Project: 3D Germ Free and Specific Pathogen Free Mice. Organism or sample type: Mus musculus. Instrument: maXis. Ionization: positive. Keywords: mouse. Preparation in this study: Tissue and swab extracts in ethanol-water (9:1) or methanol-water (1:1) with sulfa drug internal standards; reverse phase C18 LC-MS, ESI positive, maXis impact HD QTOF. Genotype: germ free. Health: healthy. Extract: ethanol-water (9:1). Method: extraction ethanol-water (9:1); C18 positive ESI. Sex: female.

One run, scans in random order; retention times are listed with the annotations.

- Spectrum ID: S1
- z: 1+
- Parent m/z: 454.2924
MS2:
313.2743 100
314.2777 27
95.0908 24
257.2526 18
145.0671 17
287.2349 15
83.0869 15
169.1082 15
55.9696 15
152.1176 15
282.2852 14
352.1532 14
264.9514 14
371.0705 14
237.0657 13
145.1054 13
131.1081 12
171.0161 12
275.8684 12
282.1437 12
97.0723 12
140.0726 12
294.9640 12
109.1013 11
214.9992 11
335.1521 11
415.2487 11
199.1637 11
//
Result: Lipid: LPE 16:0 (C21H44NO7P, [M+H]+). RT = 6.7 min.
Assigned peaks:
  m/z 109.1013 C8H13+
  m/z 313.2743 C19H37O3+

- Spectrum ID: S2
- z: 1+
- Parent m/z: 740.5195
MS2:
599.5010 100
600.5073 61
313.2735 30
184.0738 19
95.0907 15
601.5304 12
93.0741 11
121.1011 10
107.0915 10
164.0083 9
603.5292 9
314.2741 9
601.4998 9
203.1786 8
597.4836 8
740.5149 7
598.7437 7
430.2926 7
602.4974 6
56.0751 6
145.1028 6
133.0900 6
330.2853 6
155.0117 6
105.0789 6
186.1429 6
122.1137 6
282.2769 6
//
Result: The ion is C41H75NO8P+. Class: Glycerophospholipids. RT = 9.7 min.
Assigned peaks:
  m/z 121.1011 C9H13+
  m/z 184.0738 C5H15NO4P+
  m/z 203.1786 C15H23+
  m/z 313.2735 C19H37O3+
  m/z 597.4836 C32H70O7P+
  m/z 599.5010 C39H67O4+
  m/z 740.5149 C41H75NO8P+ precursor

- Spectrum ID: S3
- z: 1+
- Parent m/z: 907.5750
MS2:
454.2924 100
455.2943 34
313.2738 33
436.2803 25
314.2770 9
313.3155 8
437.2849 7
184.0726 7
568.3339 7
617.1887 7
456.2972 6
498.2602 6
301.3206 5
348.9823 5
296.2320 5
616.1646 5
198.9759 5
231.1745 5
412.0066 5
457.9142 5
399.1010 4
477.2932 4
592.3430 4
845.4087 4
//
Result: The ion is C42H89N2O14P2+. Class: Glycerophospholipids. RT = 6.8 min.
Assigned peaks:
  m/z 184.0726 C5H15NO4P+
  m/z 198.9759 C2H4N2O7P+
  m/z 231.1745 C16H23O+
  m/z 301.3206 C18H41N2O+
  m/z 313.2738 C19H37O3+
  m/z 436.2803 C21H43NO6P+

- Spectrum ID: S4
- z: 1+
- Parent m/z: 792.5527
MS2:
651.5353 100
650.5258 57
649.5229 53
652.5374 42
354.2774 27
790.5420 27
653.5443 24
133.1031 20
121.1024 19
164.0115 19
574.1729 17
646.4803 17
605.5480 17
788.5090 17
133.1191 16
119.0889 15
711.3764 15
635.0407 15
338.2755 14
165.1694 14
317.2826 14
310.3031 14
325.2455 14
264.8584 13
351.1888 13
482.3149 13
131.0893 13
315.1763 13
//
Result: Fragments are those of a phosphatidylethanolamine. Mass fits PE 40:6, C45H78NO8P, as [M+H]+. RT = 13.1 min.
Assigned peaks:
  m/z 164.0115 C4H7NO4P+
  m/z 317.2826 C22H37O+
  m/z 482.3149 C27H47O5P+•
  m/z 605.5480 C39H73O4+
  m/z 649.5229 C43H69O4+
  m/z 650.5258 C39H73NO4P+
  m/z 651.5353 C43H71O4+

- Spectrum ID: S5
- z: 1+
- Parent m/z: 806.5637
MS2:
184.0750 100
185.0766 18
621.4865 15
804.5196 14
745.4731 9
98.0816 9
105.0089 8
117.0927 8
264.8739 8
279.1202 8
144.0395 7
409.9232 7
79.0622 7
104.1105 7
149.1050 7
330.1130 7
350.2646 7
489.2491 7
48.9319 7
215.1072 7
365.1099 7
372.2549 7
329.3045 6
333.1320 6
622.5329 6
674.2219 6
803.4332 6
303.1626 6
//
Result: Lipid: PC 38:6 (C46H80NO8P, [M+H]+). RT = 8.3 min.
Assigned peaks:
  m/z 184.0750 C12H10NO+
  m/z 215.1072 C14H15O2+
  m/z 329.3045 C20H41O3+
  m/z 330.1130 C21H16NO3+
  m/z 372.2549 C23H34NO3+

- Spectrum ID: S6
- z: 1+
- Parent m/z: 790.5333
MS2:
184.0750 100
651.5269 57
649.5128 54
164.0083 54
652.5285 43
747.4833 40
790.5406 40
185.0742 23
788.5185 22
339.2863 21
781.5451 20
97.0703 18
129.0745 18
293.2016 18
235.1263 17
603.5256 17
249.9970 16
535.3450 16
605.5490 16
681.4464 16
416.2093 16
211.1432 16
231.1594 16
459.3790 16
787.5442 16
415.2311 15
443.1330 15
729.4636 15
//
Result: Level 4: C45H77NO8P+. RT = 10.1 min.
Assigned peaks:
  m/z 184.0750 C12H10NO+
  m/z 231.1594 C12H23O4+
  m/z 535.3450 C30H50NO5P+•
  m/z 605.5490 C39H73O4+
  m/z 681.4464 C38H66O8P+
  m/z 747.4833 C42H70NO8P+•
  m/z 790.5406 C45H77NO8P+ precursor

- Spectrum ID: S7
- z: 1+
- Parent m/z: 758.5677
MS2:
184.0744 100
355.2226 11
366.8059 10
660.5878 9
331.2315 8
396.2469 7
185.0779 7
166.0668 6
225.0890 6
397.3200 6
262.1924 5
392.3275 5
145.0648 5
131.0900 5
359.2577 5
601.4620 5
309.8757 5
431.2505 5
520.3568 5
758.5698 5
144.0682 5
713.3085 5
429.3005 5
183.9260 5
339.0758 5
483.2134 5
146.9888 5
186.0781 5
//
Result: phosphatidylcholine; PC 34:2; C42H80NO8P; [M+H]+. RT = 8.2 min.
Assigned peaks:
  m/z 145.0648 C10H9O+
  m/z 184.0744 C5H15NO4P+
  m/z 225.0890 C8H18O5P+
  m/z 355.2226 C16H36O6P+
  m/z 359.2577 C23H35O3+
  m/z 392.3275 C21H47NO3P+
  m/z 601.4620 C34H66O6P+
  m/z 758.5698 C42H81NO8P+ precursor
